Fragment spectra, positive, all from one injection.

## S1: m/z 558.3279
171.0806(1.000) C12H11O+,89.0598(0.977) C4H9O2+,
133.0861(0.541) C6H13O3+,59.0497(0.489) C3H7O+,
215.1069(0.269) C14H15O2+,117.0912(0.148) C6H13O2+,
87.0444(0.130) C4H7O2+,197.0968(0.121) C14H13O+,
177.1125(0.114) C8H17O4+,143.0856(0.111) C11H11+,
175.1330(0.062) C9H19O3+,131.0703(0.055) C6H11O3+,
57.0340(0.051) C3H5O+,259.1331(0.051) C16H19O3+,
169.0655(0.051) C12H9O+,241.1225(0.041) C16H17O2+,
175.0964(0.030)
Call: Likely formula C28H44O10 ([M+NH4]+, ion C28H48NO10+). Class: Naphthalenes. RT = 4.1 min.
Structure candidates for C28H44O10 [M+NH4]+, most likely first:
  20% OCCOCCOCCOCCOCCOCCOCCOCCOCCOc1cccc2ccccc12
  12% OCCOCCOCCOCCOCCOCCOCCOCCOCCOc1ccc2ccccc2c1
  68% none of these

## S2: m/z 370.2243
125.0823(1.000) C5H9N4+,288.1459(0.487) C14H18N5O2+ (piece *n1nnnc1CCCCOc1ccc2c(c1)CCC(=O)N2),
370.2244(0.220) C20H28N5O2+ precursor,176.0709(0.163) C10H10NO2+ (piece *COc1ccc2c(c1)CCC(=O)N2),
164.0710(0.110) C9H10NO2+ (piece *Oc1ccc2c(c1)CCC(=O)N2),218.1179(0.087) C13H16NO2+ (piece *CCCCOc1ccc2c(c1)CCC(=O)N2),
98.0841(0.085),202.0862(0.067) C12H12NO2+,
55.0548(0.065) C4H7+,55.0296(0.064) C2H3N2+,
97.0761(0.038) C5H9N2+,243.1131(0.037) C14H15N2O2+,
189.0663(0.035) C10H9N2O2+,162.0554(0.034) C9H8NO2+ (piece *Oc1ccc2c(c1)CCC(=O)N2),
83.0859(0.032) C6H11+ (piece *C1CCCCC1)
Call: Neutral formula C20H27N5O2 ([M+H]+); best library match Cilostazol, SMILES O=C1CCc2cc(OCCCCc3nnnn3C3CCCCC3)ccc2N1. Class: Organoheterocyclic compounds / Quinolines and derivatives. RT = 4.2 min

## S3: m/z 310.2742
310.2748(1.000) C19H36NO2+ precursor,165.1641(0.452) C12H21+ (piece *C1(C2CCCCC2)CCCCC1),
109.1013(0.430) C8H13+,237.1854(0.284) C15H25O2+ (piece *CCOC(=O)C1(C2CCCCC2)CCCCC1),
83.0858(0.255) C6H11+ (piece *C1CCCCC1),100.1123(0.243) C6H14N+ (piece *CCN(CC)CC),
95.0857(0.189) C7H11+,155.1068(0.059) C9H15O2+,
81.0703(0.058) C6H9+,78.1051(0.055),
78.1092(0.053),123.1171(0.039) C9H15+,
97.1013(0.034) C7H13+,186.9314(0.032),
130.0754(0.030)
Call: C19H35NO2, seen as [M+H]+. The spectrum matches dicyclomine, CCN(CC)CCOC(=O)C1(C2CCCCC2)CCCCC1 (MSI level 2). (Organic acids and derivatives / Carboxylic acids and derivatives). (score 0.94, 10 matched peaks). RT = 4.3 min

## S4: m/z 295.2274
177.1640(1.000),121.1012(0.729) C9H13+,
95.0856(0.638) C7H11+,107.0856(0.582) C8H11+,
69.0703(0.469) C5H9+,123.0804(0.445) C8H11O+,
81.0702(0.443) C6H9+,93.0701(0.375) C7H9+,
125.0963(0.339) C8H13O+,109.1015(0.334) C8H13+,
135.1167(0.329) C10H15+,149.1326(0.315) C11H17+,
99.0442(0.291),277.2167(0.251) C18H29O2+ loss of H2O,
137.1326(0.193) C10H17+,85.0652(0.188) C5H9O+,
137.0963(0.186) C9H13O+,119.0860(0.180) C9H11+
Call: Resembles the [M+H-H2O]+ spectrum of FA 18:3;O2 (m/z 293.2111); the precursor differs by +H2. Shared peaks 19, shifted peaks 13. Ion formula C18H31O3+. The formula is firmer than the structure. RT = 4.4 min

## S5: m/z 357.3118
254.2481(1.000) C16H32NO+,95.0858(0.114) C7H11+,
254.2732(0.062),81.0702(0.056) C6H9+,
78.1053(0.054),123.0805(0.050) C8H11O+,
143.0706(0.050) C7H11O3+,93.0700(0.045) C7H9+,
107.0856(0.037),109.1016(0.032)
Call: Ion formula C20H41N2O3+; adduct and structure open. Class: Carboxylic acids and derivatives. RT = 4.4 min.
Structure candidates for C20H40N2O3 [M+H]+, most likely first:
  22% carboxymethyl-dimethyl-[3-(tridecanoylamino)propyl]azanium, CCCCCCCCCCCCC(=O)NCCC[N+](C)(C)CC(=O)[O-]
  3% CCCCCCCCCCCCCC(=O)NCC[N+](C)(C)CC(=O)[O-] (in silico)
  75% none of these

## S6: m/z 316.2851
116.1071(1.000) C6H14NO+,98.0966(0.660) C6H12N+,
281.2112(0.353),316.2849(0.273) C18H38NO3+ precursor,
241.2167(0.185) C15H29O2+ loss of C3H9NO,263.2010(0.112),
78.1023(0.069),78.1068(0.055),
71.0859(0.044) C5H11+,123.1175(0.044) C9H15+,
95.0857(0.043) C7H11+,109.0652(0.042) C7H9O+,
134.1180(0.042) C6H16NO2+,81.0701(0.041) C6H9+,
109.1012(0.039),278.3231(0.034),
97.1016(0.034)
Call: Likely formula C18H37NO3 ([M+H]+, ion C18H38NO3+). Class: Fatty Acyls. RT = 4.8 min.
Structure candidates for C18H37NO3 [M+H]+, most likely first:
  24% N,N-bis(2-hydroxypropyl)dodecanamide, CCCCCCCCCCCC(=O)N(CC(C)O)CC(C)O
  76% none of these

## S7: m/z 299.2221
281.2114(1.000) C17H29O3+ loss of H2O,263.2008(0.494) C17H27O2+ loss of 2 H2O,
151.1120(0.213) C10H15O+,71.0859(0.172) C5H11+,
99.0806(0.141) C6H11O+,109.1014(0.085) C8H13+,
95.0859(0.081) C7H11+,67.0546(0.069) C5H7+,
93.0700(0.063) C7H9+,137.0963(0.062) C9H13O+,
95.0493(0.055) C6H7O+,119.0856(0.053) C9H11+,
107.0855(0.051) C8H11+,81.0702(0.049) C6H9+,
83.0857(0.046) C6H11+,165.1273(0.043) C11H17O+,
147.1173(0.039) C11H15+,125.0962(0.039) C8H13O+
Call: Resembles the [M+H-H2O]+ spectrum of FA 18:2;O3 (m/z 311.2217); the precursor differs by -C. 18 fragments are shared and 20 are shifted. Ion formula C17H31O4+. The formula is firmer than the structure. RT = 4.8 min

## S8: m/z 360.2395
106.0500(1.000) C3H8NO3+,60.0449(0.456) C2H6NO+,
115.0755(0.306) C6H11O2+,109.1012(0.120) C8H13+,
88.0394(0.116) C3H6NO2+,69.0703(0.086) C5H9+,
325.2014(0.082),155.1068(0.081) C9H15O2+,
189.1116(0.063),95.0860(0.057) C7H11+,
171.1011(0.049),343.2099(0.046),
67.0547(0.043) C5H7+,93.0702(0.039) C7H9+,
133.1014(0.039),137.0954(0.038),
125.0964(0.037),107.0856(0.032) C8H11+
Call: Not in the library, but it fragments like FA 15:1 amide of serine offset by +31.9898 = +O2. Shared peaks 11, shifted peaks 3. That gives C18H33NO6 ([M+H]+). Reads as two more oxygens. The scaffold is a hypothesis. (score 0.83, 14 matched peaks). RT = 4.9 min

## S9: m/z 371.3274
268.2639(1.000) C17H34NO+,70.0655(0.177) C4H8N+,
81.0703(0.111) C6H9+,57.0704(0.086) C4H9+,
109.1014(0.083) C8H13+,79.0545(0.076) C6H7+,
171.1037(0.074),97.1011(0.074) C7H13+,
95.0858(0.055) C7H11+,304.0398(0.054)
Call: Ion formula C21H43N2O3+; adduct and structure open. Class: Carboxylic acids and derivatives. RT = 5.1 min

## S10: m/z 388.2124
163.0756(1.000) C10H11O2+,105.0333(0.240) C7H5O+,
255.2318(0.143),78.1053(0.087),
376.3601(0.061),209.8488(0.056),
251.0134(0.053),139.8984(0.052),
149.0231(0.049) C8H5O3+,109.9985(0.046)
Call: Ion formula C22H30NO5+; adduct and structure open. RT = 5.5 min

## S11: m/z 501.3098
89.0598(1.000) C4H9O2+,133.0863(0.337) C6H13O3+,
57.0704(0.272) C4H9+,71.0858(0.209) C5H11+,
421.3510(0.133),85.1016(0.129) C6H13+,
239.1499(0.093) C10H23O6+,407.7617(0.087),
52.0779(0.076),274.7448(0.073),
153.9312(0.064),142.8461(0.064),
61.9864(0.063)
Call: Likely formula C23H48O9S ([M+H]+, ion C23H49O9S+). Class: Organic sulfuric acids and derivatives. RT = 5.6 min.
Structure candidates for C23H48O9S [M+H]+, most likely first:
  30% CCCCCCCCCCCCCOCCOCCOCCOCCOCCOS(=O)(=O)O
  70% none of these

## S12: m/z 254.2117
254.2117(1.000) C15H28NO2+ precursor,57.0704(0.306) C4H9+,
183.1748(0.294) C12H23O+ loss of C3H5NO,95.0859(0.285) C7H11+,
71.0858(0.278) C5H11+,109.1014(0.161) C8H13+,
85.1014(0.117) C6H13+,78.1105(0.087),
83.0855(0.074) C6H11+,153.9573(0.064),
77.9133(0.058),67.0549(0.053) C5H7+
Call: Ion formula C15H28NO2+; adduct and structure open. RT = 6.2 min

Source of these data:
Source: Homo sapiens
Acquired on: Q Exactive
Material: skin swab
Dataset: Pharm vs Control Skin study
